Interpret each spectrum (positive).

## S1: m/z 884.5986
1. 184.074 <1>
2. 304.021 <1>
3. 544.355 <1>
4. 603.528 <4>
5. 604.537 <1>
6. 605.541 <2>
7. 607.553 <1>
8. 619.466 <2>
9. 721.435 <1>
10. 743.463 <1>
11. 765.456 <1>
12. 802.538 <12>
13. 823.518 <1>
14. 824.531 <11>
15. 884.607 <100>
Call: No annotation. Retention 5.9 min.

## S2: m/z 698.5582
1. 247.242 <1>
2. 252.266 <4> [C17H34N+]
3. 264.267 <25> [C18H34N+]
4. 266.283 <1>
5. 272.255 <1>
6. 282.280 <2> [C18H36NO+]
7. 331.133 <1>
8. 362.279 <1>
9. 387.200 <1>
10. 506.494 <5> [C33H64NO2+]
11. 518.491 <24> [C34H64NO2+]
12. 520.507 <6> [C34H66NO2+]
13. 536.502 <8> [C34H66NO3+]
14. 639.467 <1>
15. 681.471 <1>
16. 696.319 <1>
17. 698.555 <100> [precursor]
Call: Lipid: HexCer 18:1;O2/16:1 (C40H75NO8, [M+H]+). Double-bond positions are not determined. Retention 6.0 min.

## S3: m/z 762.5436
1. 125.000 <1> [C2H6O4P+]
2. 164.008 <1>
3. 184.072 <14> [C5H15NO4P+]
4. 185.074 <1>
5. 186.077 <1>
6. 313.269 <1>
7. 476.308 <1>
8. 478.335 <1>
9. 500.314 <1> [C26H47NO6P+]
10. 501.315 <1> [C30H46O4P+]
11. 502.327 <1> [C26H49NO6P+]
12. 502.497 <1> [C34H64NO+]
13. 503.328 <1> [C30H48O4P+]
14. 503.503 <1>
15. 528.508 <1>
16. 573.485 <3> [C37H65O4+]
17. 579.494 <4>
18. 599.502 <2> [C39H67O4+]
19. 600.502 <1>
20. 621.482 <5>
21. 622.427 <1>
22. 703.477 <4>
23. 706.534 <1>
24. 719.454 <1>
25. 733.015 <1>
26. 733.518 <1> [C43H74O7P+ loss of CH3N]
27. 762.551 <100> [precursor]
Call: Lipid: PC O-36:7 (C44H76NO7P, [M+H]+). Retention 6.1 min.

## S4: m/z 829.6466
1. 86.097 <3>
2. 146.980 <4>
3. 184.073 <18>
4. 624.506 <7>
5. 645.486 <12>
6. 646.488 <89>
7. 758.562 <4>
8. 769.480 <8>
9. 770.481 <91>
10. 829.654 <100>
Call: Unassigned. Retention 6.1 min.

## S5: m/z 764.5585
1. 184.073 <25> [C5H15NO4P+]
2. 339.289 <2> [C21H39O3+]
3. 524.316 <1>
4. 579.532 <1> [C37H71O4+]
5. 623.503 <28>
6. 706.540 <1>
7. 764.558 <100> [precursor]
Call: [M+H]+ of PC O-36:6, C44H78NO7P (rule-based lipid annotation). Retention 6.2 min.

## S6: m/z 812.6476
1. 125.000 <3>
2. 184.073 <100> [C5H15NO4P+]
3. 185.076 <36>
4. 186.078 <14>
5. 809.989 <6>
Call: Formula only (level 4): ion C47H91NO7P+; adduct uncertain. Retention 7.0 min.

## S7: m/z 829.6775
1. 184.073 <36> [C5H15NO4P+]
2. 465.344 <5> [C23H50N2O5P+]
3. 502.326 <1>
4. 573.435 <1>
5. 605.535 <1>
6. 811.668 <3> [C47H92N2O6P+ loss of H2O]
7. 829.679 <100> [precursor]
Call: Likely formula C47H93N2O7P ([M+H]+, ion C47H94N2O7P+). Retention 7.0 min.

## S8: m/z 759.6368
1. 184.073 <100> [C5H15NO4P+]
2. 185.075 <10>
3. 759.632 <92> [precursor]
Call: Likely formula C43H87N2O6P ([M+H]+, ion C43H88N2O6P+). Retention 7.7 min.

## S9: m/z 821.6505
1. 638.584 <16>
2. 762.577 <30> [C43H82NNaO6P+ loss of C3H9N]
3. 819.003 <1>
4. 821.649 <100> [precursor]
Call: Likely formula C46H91N2O6P ([M+Na]+, ion C46H91N2NaO6P+). Retention 7.7 min.

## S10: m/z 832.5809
1. 184.073 <6>
2. 185.075 <1>
3. 627.535 <1>
4. 649.515 <11>
5. 670.635 <2>
6. 691.595 <1>
7. 773.508 <12> [C43H75NaO8P+ loss of C3H9N]
8. 774.643 <1>
9. 803.115 <1>
10. 803.619 <1>
11. 826.147 <1>
12. 829.905 <1>
13. 830.003 <1>
14. 832.581 <100> [precursor]
Call: Likely formula C46H84NO8P ([M+Na]+, ion C46H84NNaO8P+). Retention 7.7 min.

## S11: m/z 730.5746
1. 149.024 <1>
2. 184.072 <3> [C5H15NO4P+]
3. 294.314 <3> [C20H40N+]
4. 307.298 <2>
5. 339.288 <58> [C21H39O3+]
6. 392.292 <26>
7. 589.554 <7> [C39H73O3+]
8. 712.565 <3> [C41H79NO6P+ loss of H2O]
9. 730.573 <100> [precursor]
Call: Ion formula C41H81NO7P+; adduct and structure open. Retention 7.8 min.

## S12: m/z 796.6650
1. 86.097 <1>
2. 146.982 <1>
3. 184.072 <25>
4. 185.075 <1>
5. 250.252 <2> [C17H32N+]
6. 252.267 <2> [C17H34N+]
7. 264.269 <8> [C18H34N+]
8. 370.365 <1> [C23H48NO2+]
9. 591.570 <1>
10. 604.597 <3> [C40H78NO2+]
11. 613.549 <2>
12. 613.573 <2> [C38H77O5+]
13. 613.628 <2> [C43H81O+]
14. 616.602 <15> [C41H78NO2+]
15. 618.618 <3> [C41H80NO2+]
16. 634.612 <6> [C41H80NO3+]
17. 655.576 <1>
18. 737.443 <4>
19. 737.549 <21>
20. 737.620 <1>
21. 780.547 <1>
22. 796.667 <100> [precursor]
Call: Fragments are those of a hexosylceramide. Mass fits HexCer 18:1;O2/23:1, C47H89NO8, as [M+H]+. Retention 8.0 min.

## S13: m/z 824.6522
1. 184.073 <13> [C5H15NO4P+]
2. 640.601 <1> [C43H78NO2+]
3. 641.604 <6>
4. 764.595 <1> [C45H83NO6P+ loss of C3H8O]
5. 765.597 <12> [C45H84NO6P+•]
6. 821.998 <1>
7. 824.659 <100> [precursor]
Call: ether phosphatidylcholine; PC O-40:4; C48H90NO7P; [M+H]+. Retention 8.0 min.

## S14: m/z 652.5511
1. 59.061 <5>
2. 135.116 <6> [C10H15+]
3. 262.253 <2> [C18H32N+]
4. 263.232 <6>
5. 264.269 <6> [C18H34N+]
6. 265.266 <4>
7. 297.278 <9> [C19H37O2+]
8. 309.277 <3> [C20H37O2+]
9. 311.295 <10> [C20H39O2+]
10. 325.310 <2> [C21H41O2+]
11. 337.273 <6> [C21H37O3+]
12. 339.287 <28> [C21H39O3+]
13. 353.267 <4> [C21H37O4+]
14. 355.281 <32> [C21H39O4+]
15. 355.319 <4> [C22H43O3+]
16. 379.284 <13> [C23H39O4+]
17. 381.300 <5> [C23H41O4+]
18. 407.315 <28> [C25H43O4+]
19. 409.338 <5>
20. 435.348 <9> [C27H47O4+]
21. 437.365 <3> [C27H49O4+]
22. 463.375 <2> [C29H51O4+]
23. 465.392 <8> [C29H53O4+]
24. 493.423 <17> [C31H57O4+]
25. 519.443 <5>
26. 547.471 <28> [C35H63O4+]
27. 575.499 <4> [C37H67O4+ loss of C2H7NO2]
28. 592.379 <5>
29. 603.532 <9>
30. 604.618 <2>
31. 616.604 <6>
32. 617.552 <7>
33. 634.612 <31>
34. 634.647 <11>
35. 635.388 <3>
36. 652.551 <100> [precursor]
Call: Lipid: TG 36:2 (C39H70O6, [M+NH4]+). Retention 8.1 min.

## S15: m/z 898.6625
1. 86.097 <1> [C5H12N+]
2. 184.073 <1>
3. 198.087 <1>
4. 693.613 <1>
5. 715.596 <5>
6. 827.696 <1>
7. 839.589 <19> [C49H85NaO7P+ loss of C3H9N]
8. 898.664 <100> [precursor]
Call: Likely formula C52H94NO7P ([M+Na]+, ion C52H94NNaO7P+). Retention 8.2 min.

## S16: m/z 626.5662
1. 264.266 <2>
2. 297.108 <3>
3. 313.275 <7> [C19H37O3+]
4. 327.289 <46> [C20H39O3+]
5. 339.289 <37> [C21H39O3+]
6. 353.304 <7> [C22H41O3+]
7. 577.512 <3>
8. 591.534 <100> [C38H71O4+ loss of H2O + NH3]
9. 609.539 <9>
Call: Likely formula C38H72O5 ([M+NH4]+, ion C38H76NO5+). Retention 8.2 min.

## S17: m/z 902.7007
1. 184.072 <12> [C5H15NO4P+]
2. 823.661 <1> [C49H92O7P+ loss of C5H5N]
3. 824.667 <1> [C52H91NO4P+ loss of C2H6O3]
4. 843.557 <1>
5. 843.614 <1>
6. 899.826 <1>
7. 902.697 <100> [precursor]
Call: Lipid PC O-46:7 (C54H96NO7P, [M+H]+); chains and positions are not fixed. Retention 8.2 min.

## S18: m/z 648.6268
1. 252.268 <3> [C17H34N+]
2. 261.242 <1>
3. 262.252 <2>
4. 263.255 <2>
5. 264.267 <11> [C18H34N+]
6. 265.265 <1>
7. 266.284 <5> [C18H36N+]
8. 282.279 <3> [C18H36NO+]
9. 284.295 <2> [C18H38NO+]
10. 612.608 <2> [C42H78NO+ loss of 2 H2O]
11. 618.619 <3> [C41H80NO2+ loss of CH2O]
12. 630.555 <1>
13. 630.619 <42> [C42H80NO2+ loss of H2O]
14. 648.628 <100> [precursor]
Call: Ion formula C42H82NO3+; adduct and structure open. Retention 8.3 min.

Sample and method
Species: Homo sapiens
Preparation in this study: Serum lipid extraction.
Method: LC-QTOF positive mode
Clinical group: benign multiple sclerosis
Material: serum
Study: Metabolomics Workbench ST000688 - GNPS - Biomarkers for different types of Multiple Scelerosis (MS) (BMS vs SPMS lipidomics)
